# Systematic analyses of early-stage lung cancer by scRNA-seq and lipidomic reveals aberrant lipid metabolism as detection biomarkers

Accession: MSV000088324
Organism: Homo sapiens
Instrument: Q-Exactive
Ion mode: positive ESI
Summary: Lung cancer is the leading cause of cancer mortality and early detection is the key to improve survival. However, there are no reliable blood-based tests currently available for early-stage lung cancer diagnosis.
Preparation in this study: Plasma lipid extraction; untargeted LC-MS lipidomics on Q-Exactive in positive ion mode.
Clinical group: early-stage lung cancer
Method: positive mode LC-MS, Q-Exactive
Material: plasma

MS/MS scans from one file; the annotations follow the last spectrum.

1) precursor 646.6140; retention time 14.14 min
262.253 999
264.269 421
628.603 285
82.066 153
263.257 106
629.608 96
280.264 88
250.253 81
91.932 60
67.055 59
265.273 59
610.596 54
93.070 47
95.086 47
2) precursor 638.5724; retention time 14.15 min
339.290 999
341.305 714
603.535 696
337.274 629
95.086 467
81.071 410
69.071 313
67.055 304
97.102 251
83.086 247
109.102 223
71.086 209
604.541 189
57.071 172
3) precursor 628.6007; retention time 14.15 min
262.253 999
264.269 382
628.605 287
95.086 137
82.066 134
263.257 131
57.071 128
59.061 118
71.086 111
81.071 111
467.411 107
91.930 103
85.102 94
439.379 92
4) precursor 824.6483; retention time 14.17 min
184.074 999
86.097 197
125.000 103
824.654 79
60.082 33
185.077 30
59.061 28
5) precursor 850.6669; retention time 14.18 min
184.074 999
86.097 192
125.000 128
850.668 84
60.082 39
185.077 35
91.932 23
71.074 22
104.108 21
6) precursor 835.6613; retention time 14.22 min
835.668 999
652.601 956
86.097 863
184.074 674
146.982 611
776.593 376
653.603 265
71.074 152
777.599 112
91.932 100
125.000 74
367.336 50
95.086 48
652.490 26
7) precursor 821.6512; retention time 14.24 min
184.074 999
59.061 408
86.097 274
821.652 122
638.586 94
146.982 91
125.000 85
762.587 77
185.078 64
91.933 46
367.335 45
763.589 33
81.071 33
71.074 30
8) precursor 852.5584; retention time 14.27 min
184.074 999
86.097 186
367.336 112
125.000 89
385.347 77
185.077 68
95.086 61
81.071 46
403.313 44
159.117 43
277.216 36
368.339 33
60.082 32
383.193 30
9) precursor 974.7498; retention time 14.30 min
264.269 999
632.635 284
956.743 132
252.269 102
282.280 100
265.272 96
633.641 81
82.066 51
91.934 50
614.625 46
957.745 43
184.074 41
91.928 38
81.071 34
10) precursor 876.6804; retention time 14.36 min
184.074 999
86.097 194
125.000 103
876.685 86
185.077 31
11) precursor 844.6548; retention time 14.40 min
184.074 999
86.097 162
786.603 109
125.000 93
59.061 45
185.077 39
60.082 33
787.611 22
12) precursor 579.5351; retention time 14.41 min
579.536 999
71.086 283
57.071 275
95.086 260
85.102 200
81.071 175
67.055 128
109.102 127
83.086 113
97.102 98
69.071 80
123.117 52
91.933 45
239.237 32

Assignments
1 (646.6140): [M+H]+ of Cer 42:3;O2, C42H79NO3 (rule-based lipid annotation). Sum composition; the individual chains are not resolved.
Assigned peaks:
- 67.055: C5H7+
- 82.066: C5H8N+
- 93.070: C7H9+
- 95.086: C7H11+
- 250.253: C17H32N+
- 262.253: C18H32N+
- 264.269: C18H34N+
- 280.264: C18H34NO+
- 610.596: C42H76NO+ (2 H2O lost)
- 628.603: C42H78NO2+ (H2O lost)
2 (638.5724): DG 36:2, C39H72O5, [M+NH4]+; diacylglycerol by its class-specific fragments.
Assigned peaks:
- 57.071: C4H9+
- 67.055: C5H7+
- 69.071: C5H9+
- 71.086: C5H11+
- 81.071: C6H9+
- 83.086: C6H11+
- 95.086: C7H11+
- 97.102: C7H13+
- 109.102: C8H13+
- 337.274: C21H37O3+
- 339.290: C21H39O3+
- 341.305: C21H41O3+
- 603.535: C39H71O4+ (H2O + NH3 lost)
3 (628.6007): Ion formula C42H78NO2+; adduct and structure open.
Assigned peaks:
- 57.071: C4H9+
- 71.086: C5H11+
- 81.071: C6H9+
- 82.066: C5H8N+
- 85.102: C6H13+
- 95.086: C7H11+
- 262.253: C18H32N+
- 264.269: C18H34N+
- 628.605: C42H78NO2+ (precursor)
4 (824.6483): Lipid: PC O-40:4 (C48H90NO7P, [M+H]+).
Assigned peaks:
- 86.097: C5H12N+
- 125.000: C2H6O4P+
- 824.654: C48H91NO7P+ (precursor)
5 (850.6669): [M+H]+ of PC O-42:5, C50H92NO7P (rule-based lipid annotation).
Assigned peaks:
- 86.097: C5H12N+
- 125.000: C2H6O4P+
- 850.668: C50H93NO7P+ (precursor)
6 (835.6613): Lipid SM 42:2;O2 (C47H93N2O6P, [M+Na]+); chains and positions are not fixed.
Assigned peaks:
- 86.097: C5H12N+
- 95.086: C7H11+
- 776.593: C44H84NNaO6P+ (C3H9N lost)
- 835.668: C47H93N2NaO6P+ (precursor)
7 (821.6512): Ion formula C46H91N2NaO6P+; adduct and structure open. Likely class: Sphingolipids.
Assigned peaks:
- 59.061: C2H7N2+
- 86.097: C5H12N+
- 762.587: C43H82NNaO6P+ (C3H9N lost)
- 821.652: C46H91N2NaO6P+ (precursor)
8 (852.5584): PC 42:11, C50H78NO8P, [M+H]+; phosphatidylcholine by its class-specific fragments.
Assigned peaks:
- 81.071: C6H9+
- 86.097: C5H12N+
- 95.086: C7H11+
- 125.000: C2H6O4P+
- 159.117: C12H15+
- 367.336: C27H43+
- 385.347: C27H45O+
9 (974.7498): C54H104NO13+; most likely C54H103NO13 as [M+H]+. No structure assigned. Likely class: Sphingolipids.
Assigned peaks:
- 82.066: C5H8N+
- 252.269: C17H34N+
- 264.269: C18H34N+
- 282.280: C18H36NO+
- 614.625: C42H80NO+
- 632.635: C42H82NO2+
- 956.743: C54H102NO12+ (H2O lost)
10 (876.6804): ether phosphatidylcholine; PC O-44:6; C52H94NO7P; [M+H]+.
Assigned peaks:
- 86.097: C5H12N+
- 125.000: C2H6O4P+
- 876.685: C52H95NO7P+ (precursor)
11 (844.6548): Ion formula C49H92NNaO6P+; adduct and structure open. Another ion of the same compound would help confirm this.
Assigned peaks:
- 86.097: C5H12N+
12 (579.5351): Ion formula C37H71O4+; adduct and structure open. Likely class: Glycerolipids.
Assigned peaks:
- 57.071: C4H9+
- 67.055: C5H7+
- 69.071: C5H9+
- 71.086: C5H11+
- 81.071: C6H9+
- 83.086: C6H11+
- 85.102: C6H13+
- 95.086: C7H11+
- 97.102: C7H13+
- 109.102: C8H13+
- 123.117: C9H15+
- 239.237: C16H31O+
- 579.536: C37H71O4+ (precursor)
